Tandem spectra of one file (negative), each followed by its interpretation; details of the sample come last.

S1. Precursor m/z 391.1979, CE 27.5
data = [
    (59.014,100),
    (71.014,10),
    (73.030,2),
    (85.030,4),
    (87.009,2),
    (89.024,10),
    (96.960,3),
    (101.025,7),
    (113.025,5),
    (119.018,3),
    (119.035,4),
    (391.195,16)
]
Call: Composition C18H31O9-; not identified further. Likely class: Fatty Acyls.
Peaks: 59.014: C2H3O2- | 71.014: C3H3O2- | 85.030: C4H5O2- | 89.024: C3H5O3- | 101.025: C4H5O3- | 113.025: C5H5O3- | 391.195: C18H31O9- precursor

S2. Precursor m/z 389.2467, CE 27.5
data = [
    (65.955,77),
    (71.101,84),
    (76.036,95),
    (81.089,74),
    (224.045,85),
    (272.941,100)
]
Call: No confident match or formula.

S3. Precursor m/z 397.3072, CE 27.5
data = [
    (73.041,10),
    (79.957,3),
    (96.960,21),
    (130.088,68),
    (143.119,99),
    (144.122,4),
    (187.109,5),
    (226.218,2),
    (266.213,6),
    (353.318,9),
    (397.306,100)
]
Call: Composition C22H41N2O4-; not identified further. Likely class: Carboxylic acids and derivatives.
Peaks: 73.041: C2H5N2O- | 130.088: C6H12NO2- | 143.119: C7H15N2O- | 187.109: C8H15N2O3- | 266.213: C16H28NO2- | 353.318: C21H41N2O2- loss of CO2 | 397.306: C22H41N2O4- precursor

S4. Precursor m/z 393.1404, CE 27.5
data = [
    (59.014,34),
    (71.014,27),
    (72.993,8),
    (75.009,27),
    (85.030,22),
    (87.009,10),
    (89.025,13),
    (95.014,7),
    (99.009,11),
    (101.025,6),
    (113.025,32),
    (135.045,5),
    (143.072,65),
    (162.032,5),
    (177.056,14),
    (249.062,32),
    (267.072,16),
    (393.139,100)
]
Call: Composition C16H25O11-; not identified further.
Peaks: 59.014: C2H3O2- | 71.014: C3H3O2- | 72.993: C2HO3- | 75.009: C2H3O3- | 85.030: C4H5O2- | 87.009: C3H3O3- | 89.025: C3H5O3- | 95.014: C5H3O2- | 99.009: C4H3O3- | 101.025: C4H5O3- | 113.025: C5H5O3- | 135.045: C8H7O2- | 143.072: C7H11O3- | 177.056: C10H9O3- | 249.062: C9H13O8- | 267.072: C9H15O9- | 393.139: C16H25O11- precursor

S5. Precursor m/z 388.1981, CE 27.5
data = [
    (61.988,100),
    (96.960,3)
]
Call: Composition C18H30NO8-; not identified further.

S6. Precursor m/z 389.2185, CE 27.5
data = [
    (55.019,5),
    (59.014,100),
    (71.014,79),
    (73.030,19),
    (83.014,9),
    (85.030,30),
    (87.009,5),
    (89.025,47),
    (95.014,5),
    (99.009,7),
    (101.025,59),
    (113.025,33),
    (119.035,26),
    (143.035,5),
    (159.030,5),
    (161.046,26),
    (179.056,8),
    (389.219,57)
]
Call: C19H33O8-; most likely C19H34O8 as [M-H]-. No structure assigned. Likely class: Prenol lipids.
Peaks: 55.019: C3H3O- | 59.014: C2H3O2- | 71.014: C3H3O2- | 73.030: C3H5O2- | 83.014: C4H3O2- | 85.030: C4H5O2- | 87.009: C3H3O3- | 89.025: C3H5O3- | 95.014: C5H3O2- | 99.009: C4H3O3- | 101.025: C4H5O3- | 113.025: C5H5O3- | 119.035: C4H7O4- | 143.035: C6H7O4- | 159.030: C6H7O5- | 161.046: C6H9O5- | 179.056: C6H11O6- | 389.219: C19H33O8- precursor

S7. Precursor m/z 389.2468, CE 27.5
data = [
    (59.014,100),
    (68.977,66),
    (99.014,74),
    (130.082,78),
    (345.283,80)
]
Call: No annotation.

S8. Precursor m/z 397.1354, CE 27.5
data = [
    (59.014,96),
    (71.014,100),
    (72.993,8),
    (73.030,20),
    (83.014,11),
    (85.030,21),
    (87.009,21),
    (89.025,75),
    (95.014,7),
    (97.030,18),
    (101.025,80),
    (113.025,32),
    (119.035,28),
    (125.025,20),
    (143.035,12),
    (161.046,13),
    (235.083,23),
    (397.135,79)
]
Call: Composition C15H25O12-; not identified further.
Peaks: 59.014: C2H3O2- | 71.014: C3H3O2- | 72.993: C2HO3- | 73.030: C3H5O2- | 83.014: C4H3O2- | 85.030: C4H5O2- | 87.009: C3H3O3- | 89.025: C3H5O3- | 95.014: C5H3O2- | 97.030: C5H5O2- | 101.025: C4H5O3- | 113.025: C5H5O3- | 119.035: C4H7O4- | 125.025: C6H5O3- | 143.035: C6H7O4- | 161.046: C6H9O5- | 235.083: C9H15O7- | 397.135: C15H25O12- precursor

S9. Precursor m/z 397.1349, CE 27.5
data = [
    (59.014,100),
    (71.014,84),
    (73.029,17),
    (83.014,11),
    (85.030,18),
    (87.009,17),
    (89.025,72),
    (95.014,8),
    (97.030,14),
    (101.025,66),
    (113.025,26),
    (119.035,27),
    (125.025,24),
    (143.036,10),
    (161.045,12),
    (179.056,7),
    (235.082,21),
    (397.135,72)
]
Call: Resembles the [M-H]- spectrum of Palatinose (O=C(CO)C(O)C(O)C(O)COC1OC(CO)C(O)C(O)C1O, m/z 341.1089); the precursor differs by +C3H4O. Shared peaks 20, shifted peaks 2. Ion C15H25O12-, neutral C15H26O12. The formula is firmer than the structure.
Peaks: 59.014: C2H3O2- | 71.014: C3H3O2- | 73.029: C3H5O2- | 83.014: C4H3O2- | 85.030: C4H5O2- | 87.009: C3H3O3- | 89.025: C3H5O3- | 95.014: C5H3O2- | 97.030: C5H5O2- | 101.025: C4H5O3- | 113.025: C5H5O3- | 119.035: C4H7O4- | 125.025: C6H5O3- | 143.036: C6H7O4- | 161.045: C6H9O5- | 179.056: C6H11O6- | 235.082: C9H15O7- | 397.135: C15H25O12- precursor

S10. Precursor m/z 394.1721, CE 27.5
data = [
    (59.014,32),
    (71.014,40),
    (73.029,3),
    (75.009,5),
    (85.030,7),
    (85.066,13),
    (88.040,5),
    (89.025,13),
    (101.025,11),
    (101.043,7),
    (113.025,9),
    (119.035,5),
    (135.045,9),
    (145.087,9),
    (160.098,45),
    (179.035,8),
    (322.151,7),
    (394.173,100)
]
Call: Composition C16H28NO10-; not identified further.
Peaks: 59.014: C2H3O2- | 71.014: C3H3O2- | 73.029: C3H5O2- | 75.009: C2H3O3- | 85.030: C4H5O2- | 85.066: C5H9O- | 88.040: C3H6NO2- | 89.025: C3H5O3- | 101.025: C4H5O3- | 113.025: C5H5O3- | 119.035: C4H7O4- | 135.045: C8H7O2- | 145.087: C7H13O3- | 160.098: C7H14NO3- | 179.035: C9H7O4- | 322.151: C13H24NO8- loss of C3H4O2 | 394.173: C16H28NO10- precursor

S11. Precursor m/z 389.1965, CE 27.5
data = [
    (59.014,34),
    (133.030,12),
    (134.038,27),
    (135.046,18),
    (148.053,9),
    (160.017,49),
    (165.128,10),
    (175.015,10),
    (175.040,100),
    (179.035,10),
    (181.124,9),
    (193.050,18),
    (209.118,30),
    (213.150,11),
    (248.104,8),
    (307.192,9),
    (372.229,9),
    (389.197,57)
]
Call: C22H29O6-; most likely C22H30O6 as [M-H]-. No structure assigned. Likely class: Cinnamic acids and derivatives.
Chance of each structure for C22H30O6 [M-H]-: 0.10 COc1cc(C=CC(=O)OCC(=O)OC2CC(C)CCC2C(C)C)ccc1O | 0.90 something else
Peaks: 59.014: C2H3O2- | 133.030: C8H5O2- | 134.038: C8H6O2-• | 135.046: C8H7O2- | 165.128: C11H17O- | 175.040: C10H7O3- | 179.035: C9H7O4- | 181.124: C11H17O2- | 193.050: C10H9O4- | 209.118: C12H17O3- | 213.150: C12H21O3- | 307.192: C18H27O4- loss of C4H2O2 | 389.197: C22H29O6- precursor

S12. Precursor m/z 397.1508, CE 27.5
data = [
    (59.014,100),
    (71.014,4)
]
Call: Best ion formula, uncertain: C19H25O9-.
Peaks: 59.014: C2H3O2- | 71.014: C3H3O2-

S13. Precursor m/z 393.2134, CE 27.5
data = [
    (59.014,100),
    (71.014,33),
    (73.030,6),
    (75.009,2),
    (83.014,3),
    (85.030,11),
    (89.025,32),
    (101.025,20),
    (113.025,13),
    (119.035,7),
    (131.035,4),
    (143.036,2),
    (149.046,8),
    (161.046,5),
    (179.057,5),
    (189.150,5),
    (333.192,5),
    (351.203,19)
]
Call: Composition C18H33O9-; not identified further. Likely class: Fatty Acyls.
Peaks: 59.014: C2H3O2- | 71.014: C3H3O2- | 73.030: C3H5O2- | 85.030: C4H5O2- | 89.025: C3H5O3- | 101.025: C4H5O3- | 113.025: C5H5O3- | 119.035: C4H7O4- | 131.035: C5H7O4- | 149.046: C5H9O5- | 161.046: C6H9O5- | 179.057: C6H11O6- | 189.150: C10H21O3- | 333.192: C16H29O7- loss of C2H4O2 | 351.203: C16H31O8- loss of C2H2O

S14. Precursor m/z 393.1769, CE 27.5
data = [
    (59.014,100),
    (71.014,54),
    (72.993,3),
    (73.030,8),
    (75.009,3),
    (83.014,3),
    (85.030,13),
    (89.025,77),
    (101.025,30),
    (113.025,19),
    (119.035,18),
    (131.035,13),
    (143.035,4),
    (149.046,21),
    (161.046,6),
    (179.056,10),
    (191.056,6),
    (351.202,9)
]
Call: Composition C17H29O10-; not identified further. Likely class: Fatty Acyls.
Peaks: 59.014: C2H3O2- | 71.014: C3H3O2- | 73.030: C3H5O2- | 85.030: C4H5O2- | 89.025: C3H5O3- | 101.025: C4H5O3- | 113.025: C5H5O3- | 119.035: C4H7O4- | 131.035: C5H7O4- | 149.046: C5H9O5- | 161.046: C6H9O5- | 179.056: C6H11O6- | 191.056: C7H11O6-

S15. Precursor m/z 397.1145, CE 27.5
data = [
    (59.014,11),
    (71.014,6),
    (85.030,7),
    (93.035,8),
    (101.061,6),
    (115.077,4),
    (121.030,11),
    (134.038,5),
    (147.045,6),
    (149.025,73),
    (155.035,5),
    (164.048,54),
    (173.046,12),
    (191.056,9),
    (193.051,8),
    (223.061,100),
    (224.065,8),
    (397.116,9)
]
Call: Level 3: related to the [M-H]- ion of Sinapoyl malate, COc1cc(C=CC(=O)OC(CC(=O)O)C(=O)O)cc(OC)c1O, with +C3H6O (+58.0419 Da). (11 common, 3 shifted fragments) Likely C18H22O10, observed as [M-H]-. The link is tentative.
Peaks: 71.014: C3H3O2- | 101.061: C5H9O2- | 121.030: C7H5O2- | 147.045: C9H7O2- | 149.025: C8H5O3- | 164.048: C9H8O3-• | 173.046: C7H9O5- | 191.056: C7H11O6- | 223.061: C11H11O5- | 397.116: C18H21O10- precursor

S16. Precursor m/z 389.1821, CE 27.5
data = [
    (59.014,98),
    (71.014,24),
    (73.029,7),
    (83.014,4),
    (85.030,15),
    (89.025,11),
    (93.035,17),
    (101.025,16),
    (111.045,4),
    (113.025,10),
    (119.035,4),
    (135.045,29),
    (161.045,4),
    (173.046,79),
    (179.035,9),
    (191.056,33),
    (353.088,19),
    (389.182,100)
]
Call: C18H29O9-; most likely C18H30O9 as [M-H]-. No structure assigned.
Peaks: 59.014: C2H3O2- | 71.014: C3H3O2- | 73.029: C3H5O2- | 85.030: C4H5O2- | 89.025: C3H5O3- | 93.035: C6H5O- | 101.025: C4H5O3- | 113.025: C5H5O3- | 135.045: C8H7O2- | 161.045: C6H9O5- | 173.046: C7H9O5- | 179.035: C9H7O4- | 191.056: C7H11O6- | 389.182: C18H29O9- precursor

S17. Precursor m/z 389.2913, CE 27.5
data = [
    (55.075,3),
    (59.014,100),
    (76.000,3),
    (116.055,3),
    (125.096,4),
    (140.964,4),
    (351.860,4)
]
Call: Composition C21H41O6-; not identified further.
Peaks: 59.014: C2H3O2-

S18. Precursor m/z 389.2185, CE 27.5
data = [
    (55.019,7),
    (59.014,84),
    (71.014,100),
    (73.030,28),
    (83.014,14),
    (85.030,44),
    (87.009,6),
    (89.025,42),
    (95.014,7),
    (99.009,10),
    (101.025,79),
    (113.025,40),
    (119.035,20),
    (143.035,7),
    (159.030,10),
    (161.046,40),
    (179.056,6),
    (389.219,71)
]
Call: C19H33O8-; most likely C19H34O8 as [M-H]-. No structure assigned. Likely class: Prenol lipids.
Peaks: 55.019: C3H3O- | 59.014: C2H3O2- | 71.014: C3H3O2- | 73.030: C3H5O2- | 83.014: C4H3O2- | 85.030: C4H5O2- | 87.009: C3H3O3- | 89.025: C3H5O3- | 95.014: C5H3O2- | 99.009: C4H3O3- | 101.025: C4H5O3- | 113.025: C5H5O3- | 119.035: C4H7O4- | 143.035: C6H7O4- | 159.030: C6H7O5- | 161.046: C6H9O5- | 179.056: C6H11O6- | 389.219: C19H33O8- precursor

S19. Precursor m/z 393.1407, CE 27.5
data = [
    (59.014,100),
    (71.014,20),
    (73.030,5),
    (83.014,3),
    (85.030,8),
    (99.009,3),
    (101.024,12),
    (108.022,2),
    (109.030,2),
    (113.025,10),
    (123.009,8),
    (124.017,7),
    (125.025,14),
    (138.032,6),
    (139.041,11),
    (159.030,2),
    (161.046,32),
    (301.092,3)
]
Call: Level 4: C16H26O11 | [M-H]-.
Peaks: 59.014: C2H3O2- | 71.014: C3H3O2- | 73.030: C3H5O2- | 85.030: C4H5O2- | 101.024: C4H5O3- | 113.025: C5H5O3- | 125.025: C6H5O3- | 139.041: C7H7O3- | 161.046: C6H9O5-

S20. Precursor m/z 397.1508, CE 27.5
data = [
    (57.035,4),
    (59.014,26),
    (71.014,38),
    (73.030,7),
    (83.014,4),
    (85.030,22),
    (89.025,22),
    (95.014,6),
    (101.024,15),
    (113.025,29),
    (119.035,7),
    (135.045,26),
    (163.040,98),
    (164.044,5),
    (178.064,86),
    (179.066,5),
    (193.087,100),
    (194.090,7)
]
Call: C19H25O9-; most likely C19H26O9 as [M-H]-. No structure assigned.
Peaks: 59.014: C2H3O2- | 71.014: C3H3O2- | 73.030: C3H5O2- | 85.030: C4H5O2- | 89.025: C3H5O3- | 95.014: C5H3O2- | 101.024: C4H5O3- | 113.025: C5H5O3- | 119.035: C4H7O4- | 135.045: C8H7O2- | 163.040: C9H7O3- | 178.064: C10H10O3-• | 193.087: C11H13O3-

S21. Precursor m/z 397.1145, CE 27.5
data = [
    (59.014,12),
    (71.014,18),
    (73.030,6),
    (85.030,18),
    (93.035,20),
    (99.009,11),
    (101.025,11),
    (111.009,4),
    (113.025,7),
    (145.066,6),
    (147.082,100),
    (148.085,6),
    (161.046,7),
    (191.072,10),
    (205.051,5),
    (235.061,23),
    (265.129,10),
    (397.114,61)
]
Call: C18H21O10-; most likely C18H22O10 as [M-H]-. No structure assigned.
Peaks: 59.014: C2H3O2- | 71.014: C3H3O2- | 73.030: C3H5O2- | 85.030: C4H5O2- | 93.035: C6H5O- | 99.009: C4H3O3- | 101.025: C4H5O3- | 113.025: C5H5O3- | 145.066: C10H9O- | 147.082: C10H11O- | 161.046: C6H9O5- | 191.072: C11H11O3- | 205.051: C11H9O4- | 235.061: C12H11O5- | 397.114: C18H21O10- precursor

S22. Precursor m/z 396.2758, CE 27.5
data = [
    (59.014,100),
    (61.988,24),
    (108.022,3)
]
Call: Composition C22H38NO5-; not identified further.
Peaks: 59.014: C2H3O2-

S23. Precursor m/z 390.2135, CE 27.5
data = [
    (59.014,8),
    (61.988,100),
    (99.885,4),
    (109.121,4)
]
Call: Composition C18H32NO8-; not identified further.
Peaks: 59.014: C2H3O2-

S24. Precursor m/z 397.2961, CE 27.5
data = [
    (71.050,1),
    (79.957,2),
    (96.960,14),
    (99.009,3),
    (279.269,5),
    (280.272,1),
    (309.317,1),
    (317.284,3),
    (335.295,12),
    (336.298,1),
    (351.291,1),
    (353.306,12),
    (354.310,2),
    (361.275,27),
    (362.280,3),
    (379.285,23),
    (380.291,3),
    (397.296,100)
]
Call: C23H41O5-; most likely C23H42O5 as [M-H]-. No structure assigned. Likely class: Fatty Acyls.
Chance of each structure for C23H42O5 [M-H]-: 0.10 O=C(O)CCCCCCCCCCCCCCCCCCC(=O)CCC(=O)O (in silico) | 0.07 12-oxotricosanedioic acid, O=C(O)CCCCCCCCCCC(=O)CCCCCCCCCCC(=O)O | 0.04 4,4,16,16-tetramethyl-10-oxononadecanedioic acid, CC(C)(CCCCCC(=O)CCCCCC(C)(C)CCC(=O)O)CCC(=O)O | 0.79 something else
Peaks: 99.009: C4H3O3- | 279.269: C19H35O- | 309.317: C21H41O- loss of C2O4 | 335.295: C22H39O2- loss of CH2O3 | 351.291: C22H39O3- loss of CH2O2 | 353.306: C22H41O3- loss of CO2 | 361.275: C23H37O3- loss of 2 H2O | 379.285: C23H39O4- loss of H2O | 397.296: C23H41O5- precursor

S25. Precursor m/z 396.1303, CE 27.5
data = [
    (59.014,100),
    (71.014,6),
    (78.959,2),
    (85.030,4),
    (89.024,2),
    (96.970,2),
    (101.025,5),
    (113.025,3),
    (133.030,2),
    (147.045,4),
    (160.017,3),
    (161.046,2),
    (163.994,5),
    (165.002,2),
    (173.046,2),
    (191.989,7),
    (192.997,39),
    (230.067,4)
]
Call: Composition C18H22NO9-; not identified further.
Peaks: 59.014: C2H3O2- | 71.014: C3H3O2- | 101.025: C4H5O3- | 147.045: C9H7O2-

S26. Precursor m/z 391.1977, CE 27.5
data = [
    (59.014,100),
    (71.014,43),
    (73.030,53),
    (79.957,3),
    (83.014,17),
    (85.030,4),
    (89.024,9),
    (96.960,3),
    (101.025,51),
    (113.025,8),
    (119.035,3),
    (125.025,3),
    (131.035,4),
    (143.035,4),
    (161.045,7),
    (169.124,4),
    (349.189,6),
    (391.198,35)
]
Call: C18H31O9-; most likely C18H32O9 as [M-H]-. No structure assigned.
Peaks: 59.014: C2H3O2- | 71.014: C3H3O2- | 73.030: C3H5O2- | 83.014: C4H3O2- | 85.030: C4H5O2- | 89.024: C3H5O3- | 101.025: C4H5O3- | 113.025: C5H5O3- | 161.045: C6H9O5- | 349.189: C16H29O8- loss of C2H2O | 391.198: C18H31O9- precursor

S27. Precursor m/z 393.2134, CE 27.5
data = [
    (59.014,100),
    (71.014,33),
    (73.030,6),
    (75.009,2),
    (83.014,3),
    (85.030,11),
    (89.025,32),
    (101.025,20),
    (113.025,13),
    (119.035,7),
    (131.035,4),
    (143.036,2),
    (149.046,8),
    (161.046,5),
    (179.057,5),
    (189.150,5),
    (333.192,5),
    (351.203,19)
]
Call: Composition C18H33O9-; not identified further. Likely class: Fatty Acyls.
Peaks: 59.014: C2H3O2- | 71.014: C3H3O2- | 73.030: C3H5O2- | 85.030: C4H5O2- | 89.025: C3H5O3- | 101.025: C4H5O3- | 113.025: C5H5O3- | 119.035: C4H7O4- | 131.035: C5H7O4- | 149.046: C5H9O5- | 161.046: C6H9O5- | 179.057: C6H11O6- | 189.150: C10H21O3- | 333.192: C16H29O7- loss of C2H4O2 | 351.203: C16H31O8- loss of C2H2O

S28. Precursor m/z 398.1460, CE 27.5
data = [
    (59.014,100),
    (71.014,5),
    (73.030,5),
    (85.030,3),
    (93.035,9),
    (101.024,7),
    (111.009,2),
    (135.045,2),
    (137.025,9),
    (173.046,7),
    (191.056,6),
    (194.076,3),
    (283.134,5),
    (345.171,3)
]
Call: Formula only (level 4): ion C18H24NO9-; adduct uncertain.
Peaks: 59.014: C2H3O2- | 71.014: C3H3O2- | 73.030: C3H5O2- | 93.035: C6H5O- | 101.024: C4H5O3- | 137.025: C7H5O3- | 173.046: C7H9O5- | 191.056: C7H11O6-

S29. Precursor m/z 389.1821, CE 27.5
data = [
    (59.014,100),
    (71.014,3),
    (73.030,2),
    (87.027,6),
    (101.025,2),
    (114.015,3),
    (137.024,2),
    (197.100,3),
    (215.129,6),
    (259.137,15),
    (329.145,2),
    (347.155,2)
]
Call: Composition C18H29O9-; not identified further.
Peaks: 59.014: C2H3O2- | 215.129: C11H19O4-

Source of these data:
Study organism: Phyllostachys edulis
Mass spectrometer: Q Exactive
Study: Reference metabolome of Phyllostachys edulis, several tissues, redundant spectra removed
